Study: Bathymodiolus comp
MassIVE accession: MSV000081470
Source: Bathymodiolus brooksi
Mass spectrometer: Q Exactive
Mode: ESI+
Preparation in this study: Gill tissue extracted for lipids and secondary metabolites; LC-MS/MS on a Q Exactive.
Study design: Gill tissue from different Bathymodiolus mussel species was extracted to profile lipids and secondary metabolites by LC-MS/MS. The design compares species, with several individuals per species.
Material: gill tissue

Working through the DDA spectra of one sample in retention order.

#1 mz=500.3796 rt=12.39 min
(57.0342,85) [C3H5O+]
(59.0499,1000) [C3H7O+]
(117.0913,447) [C6H13O2+]
(175.1335,28)
(245.8151,22)
(265.9889,25)
(274.9523,31)
(276.9506,100)
(299.8795,20)
(334.8096,30)
(338.8015,112)
(360.7829,23)
(364.7781,25)
Result: PPG (8), CC(O)COC(C)COC(C)COC(C)COC(C)COC(C)COC(C)COC(C)CO or a close isomer (C24H50O9, [M+NH4]+). (p = 0.97).
Possible structures for C24H50O9 [M+NH4]+ (probability): PPG (8), CC(O)COC(C)COC(C)COC(C)COC(C)COC(C)COC(C)COC(C)CO 40%; CC(O)COC(C)COC(C)COC(C)COCC(C)OCC(C)OCC(C)OCC(C)O 10%; none of these 50%

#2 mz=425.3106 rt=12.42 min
(57.0344,86) [C3H5O+]
(59.0499,1000) [C3H7O+]
(89.0601,30) [C4H9O2+ (piece *COC(C)CO)]
(101.0601,146)
(115.0761,30) [C6H11O2+]
(117.0913,178) [C6H13O2+]
(175.1333,41) [C9H19O3+]
(227.0816,42)
(266.2479,34)
(365.1939,50)
Result: Level 2: PPG (7) | C21H44O8 | [M+H]+ | CC(O)COC(C)COC(C)COC(C)COC(C)COC(C)COC(C)CO

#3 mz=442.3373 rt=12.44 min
(57.0344,99) [C3H5O+]
(59.0499,1000) [C3H7O+]
(89.0602,71) [C4H9O2+]
(90.9767,24)
(115.0758,31)
(117.0913,330) [C6H13O2+]
(139.0160,32)
(175.1330,62) [C9H19O3+]
(258.9116,23)
(260.9098,22)
Result: PPG (7), CC(O)COC(C)COC(C)COC(C)COC(C)COC(C)COC(C)CO or a close isomer (C21H44O8, [M+NH4]+). (p = 0.93).
Possible structures for C21H44O8 [M+NH4]+ (probability): PPG (7), CC(O)COC(C)COC(C)COC(C)COC(C)COC(C)COC(C)CO 34%; CC(O)COCC(C)OCC(C)OCC(C)OCC(C)OCC(C)OCC(C)O 6%; none of these 60%

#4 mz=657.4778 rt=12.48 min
(54.9448,24)
(57.0342,96) [C3H5O+]
(59.0499,1000) [C3H7O+]
(101.0601,327) [C5H9O2+]
(115.0750,32)
(117.0910,251) [C6H13O2+]
(160.1997,22)
(179.0026,23)
(268.2630,190)
(285.0218,26)
(329.3173,33)
(362.2384,24)
(473.0058,27)
Result: Best structure, with high confidence: PPG (11), CC(O)COC(C)COC(C)COC(C)COC(C)COC(C)COC(C)COC(C)COC(C)COC(C)COC(C)CO (C33H68O12, [M+H]+). Class: Organooxygen compounds. (p = 0.92).
Possible structures for C33H68O12 [M+H]+ (probability): PPG (11), CC(O)COC(C)COC(C)COC(C)COC(C)COC(C)COC(C)COC(C)COC(C)COC(C)COC(C)CO 92%; none of these 8%

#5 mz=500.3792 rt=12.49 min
(57.0342,77) [C3H5O+]
(59.0499,1000) [C3H7O+]
(115.0757,43) [C6H11O2+]
(117.0910,312) [C6H13O2+]
(175.1334,74) [C9H19O3+]
(274.9525,85)
(276.9495,99)
(336.8016,22)
(338.8016,104)
(364.7810,34)
Result: PPG (8), CC(O)COC(C)COC(C)COC(C)COC(C)COC(C)COC(C)COC(C)CO or a close isomer (C24H50O9, [M+NH4]+). Class: Organooxygen compounds. (p = 0.97).
Possible structures for C24H50O9 [M+NH4]+ (probability): PPG (8), CC(O)COC(C)COC(C)COC(C)COC(C)COC(C)COC(C)COC(C)CO 40%; CC(O)COC(C)COC(C)COC(C)COCC(C)OCC(C)OCC(C)OCC(C)O 10%; none of these 50%

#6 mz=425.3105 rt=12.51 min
(57.0343,93) [C3H5O+]
(59.0499,1000) [C3H7O+]
(89.0602,37) [C4H9O2+ (piece *COC(C)CO)]
(99.0809,31) [C6H11O+]
(101.0600,137)
(115.0753,33) [C6H11O2+]
(117.0911,250) [C6H13O2+]
(266.2480,40)
(365.1940,42)
Result: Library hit: PPG (7); C21H44O8; [M+H]+; CC(O)COC(C)COC(C)COC(C)COC(C)COC(C)COC(C)CO.

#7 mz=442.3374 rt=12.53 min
(57.0342,59) [C3H5O+]
(59.0499,1000) [C3H7O+]
(89.0604,60) [C4H9O2+]
(90.9772,26)
(98.9849,28)
(115.0755,29)
(117.0912,335) [C6H13O2+]
(133.0858,26)
(139.0154,63)
(175.1332,67) [C9H19O3+]
Result: PPG (7), CC(O)COC(C)COC(C)COC(C)COC(C)COC(C)COC(C)CO or a close isomer (C21H44O8, [M+NH4]+). (p = 0.92).
Possible structures for C21H44O8 [M+NH4]+ (probability): PPG (7), CC(O)COC(C)COC(C)COC(C)COC(C)COC(C)COC(C)CO 34%; CC(O)COCC(C)OCC(C)OCC(C)OCC(C)OCC(C)OCC(C)O 6%; none of these 60%

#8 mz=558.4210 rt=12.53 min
(57.0342,54) [C3H5O+]
(57.0500,22)
(59.0499,1000) [C3H7O+]
(71.9931,23)
(83.0305,22)
(89.0603,23)
(112.0451,25)
(115.0759,31)
(117.0912,273) [C6H13O2+]
(142.8805,24)
(352.0214,25)
(379.8294,25)
(395.1503,27)
(475.1647,25)
(554.9712,26)
Result: PPG (9), CC(O)COC(C)COC(C)COC(C)COC(C)COC(C)COC(C)COC(C)COC(C)CO or a close isomer (C27H56O10, [M+NH4]+). (p = 0.92).
Possible structures for C27H56O10 [M+NH4]+ (probability): PPG (9), CC(O)COC(C)COC(C)COC(C)COC(C)COC(C)COC(C)COC(C)COC(C)CO 48%; none of these 52%

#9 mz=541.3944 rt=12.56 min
(57.0342,44) [C3H5O+]
(59.0499,1000) [C3H7O+]
(99.0443,22)
(101.0599,190)
(115.0758,29) [C6H11O2+]
(117.0914,207) [C6H13O2+]
Result: C27H56O10, seen as [M+H]+. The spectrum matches PPG (9), CC(O)COC(C)COC(C)COC(C)COC(C)COC(C)COC(C)COC(C)COC(C)CO (MSI level 2).

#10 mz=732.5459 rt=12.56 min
(57.0342,60) [C3H5O+]
(59.0499,1000) [C3H7O+]
(60.0527,23)
(84.9218,28)
(115.0754,41) [C6H11O2+]
(117.0915,274) [C6H13O2+]
(279.7490,24)
(504.9518,33)
Result: Best structure, with high confidence: PPG (12), CC(O)COC(C)COC(C)COC(C)COC(C)COC(C)COC(C)COC(C)COC(C)COC(C)COC(C)COC(C)CO (C36H74O13, [M+NH4]+). (p = 0.93).
Possible structures for C36H74O13 [M+NH4]+ (probability): PPG (12), CC(O)COC(C)COC(C)COC(C)COC(C)COC(C)COC(C)COC(C)COC(C)COC(C)COC(C)COC(C)CO 93%; none of these 7%

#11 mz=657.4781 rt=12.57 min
(57.0342,106) [C3H5O+]
(59.0499,1000) [C3H7O+]
(62.0558,26)
(101.0602,320) [C5H9O2+]
(117.0913,193) [C6H13O2+]
(268.2638,194)
(443.4562,31)
(455.7925,30)
Result: Best structure, with high confidence: PPG (11), CC(O)COC(C)COC(C)COC(C)COC(C)COC(C)COC(C)COC(C)COC(C)COC(C)COC(C)CO (C33H68O12, [M+H]+). (p = 0.92).
Possible structures for C33H68O12 [M+H]+ (probability): PPG (11), CC(O)COC(C)COC(C)COC(C)COC(C)COC(C)COC(C)COC(C)COC(C)COC(C)COC(C)CO 92%; none of these 8%

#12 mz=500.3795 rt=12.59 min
(57.0341,57) [C3H5O+]
(59.0499,1000) [C3H7O+]
(67.0529,132)
(115.0756,58) [C6H11O2+]
(117.0912,289) [C6H13O2+]
(175.1317,28)
(274.9536,21)
(276.9514,120)
(338.8017,76)
(364.7801,33)
Result: PPG (8), CC(O)COC(C)COC(C)COC(C)COC(C)COC(C)COC(C)COC(C)CO or a close isomer (C24H50O9, [M+NH4]+). (p = 0.97).
Possible structures for C24H50O9 [M+NH4]+ (probability): PPG (8), CC(O)COC(C)COC(C)COC(C)COC(C)COC(C)COC(C)COC(C)CO 40%; CC(O)COC(C)COC(C)COC(C)COCC(C)OCC(C)OCC(C)OCC(C)O 10%; none of these 50%

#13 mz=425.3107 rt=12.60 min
(57.0343,83) [C3H5O+]
(59.0499,1000) [C3H7O+]
(89.0601,40) [C4H9O2+ (piece *COC(C)CO)]
(101.0600,129)
(117.0912,218) [C6H13O2+]
(175.1326,26) [C9H19O3+]
(266.2476,34)
(365.1933,45)
Result: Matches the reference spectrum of PPG (7). Formula C21H44O8, ion [M+H]+, structure CC(O)COC(C)COC(C)COC(C)COC(C)COC(C)COC(C)CO.

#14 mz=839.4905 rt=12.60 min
(491.3324,14)
(519.5631,12)
(559.2525,147) [C28H40NaO10+]
(707.4492,76) [C41H64NaO8+]
(839.4904,1000) [C46H72NaO12+ precursor]
Result: Ion formula C46H72NaO12+; adduct and structure open. (p = 0.95)

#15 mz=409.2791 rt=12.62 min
(59.0500,125) [C3H7O+]
(101.0600,1000) [C5H9O2+]
(102.0631,24)
(117.0911,34)
Result: Ion formula C20H41O8+; adduct and structure open. (p = 0.92).
Possible structures for C20H40O8 [M+H]+ (probability): CC(=O)OCC(C)OCC(C)OCC(C)OCC(C)OCC(C)OCC(C)O (in silico) 11%; CC(=O)OC(C)COC(C)COC(C)COC(C)COC(C)COC(C)CO (in silico) 8%; none of these 81%

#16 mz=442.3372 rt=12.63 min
(57.0342,64) [C3H5O+]
(59.0500,1000) [C3H7O+]
(66.9727,104)
(89.0601,52) [C4H9O2+]
(115.0755,48) [C6H11O2+]
(117.0912,303) [C6H13O2+]
(139.0155,60)
(175.1332,57) [C9H19O3+]
Result: PPG (7), CC(O)COC(C)COC(C)COC(C)COC(C)COC(C)COC(C)CO or a close isomer (C21H44O8, [M+NH4]+). Class: Organooxygen compounds. (p = 0.91).
Possible structures for C21H44O8 [M+NH4]+ (probability): PPG (7), CC(O)COC(C)COC(C)COC(C)COC(C)COC(C)COC(C)CO 33%; CC(O)COCC(C)OCC(C)OCC(C)OCC(C)OCC(C)OCC(C)O 6%; none of these 61%

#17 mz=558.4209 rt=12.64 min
(57.0341,95) [C3H5O+]
(59.0500,1000) [C3H7O+]
(97.9235,25)
(115.0752,37)
(117.0912,317) [C6H13O2+]
(164.8145,26)
(175.1333,59) [C9H19O3+]
(207.8537,24)
(351.0122,28)
Result: PPG (9), CC(O)COC(C)COC(C)COC(C)COC(C)COC(C)COC(C)COC(C)COC(C)CO or a close isomer (C27H56O10, [M+NH4]+). Class: Organooxygen compounds. (p = 0.93).
Possible structures for C27H56O10 [M+NH4]+ (probability): PPG (9), CC(O)COC(C)COC(C)COC(C)COC(C)COC(C)COC(C)COC(C)COC(C)CO 49%; none of these 51%

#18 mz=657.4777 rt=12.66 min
(56.0644,22)
(57.0342,42) [C3H5O+]
(59.0499,1000) [C3H7O+]
(82.1038,21)
(101.0601,171) [C5H9O2+]
(115.0761,30)
(117.0913,213) [C6H13O2+]
(209.8405,22)
(268.2642,155)
(314.3507,28)
(329.3180,45)
(443.0137,26)
Result: Best structure, with high confidence: PPG (11), CC(O)COC(C)COC(C)COC(C)COC(C)COC(C)COC(C)COC(C)COC(C)COC(C)COC(C)CO (C33H68O12, [M+H]+). (p = 0.92).
Possible structures for C33H68O12 [M+H]+ (probability): PPG (11), CC(O)COC(C)COC(C)COC(C)COC(C)COC(C)COC(C)COC(C)COC(C)COC(C)COC(C)CO 92%; none of these 8%
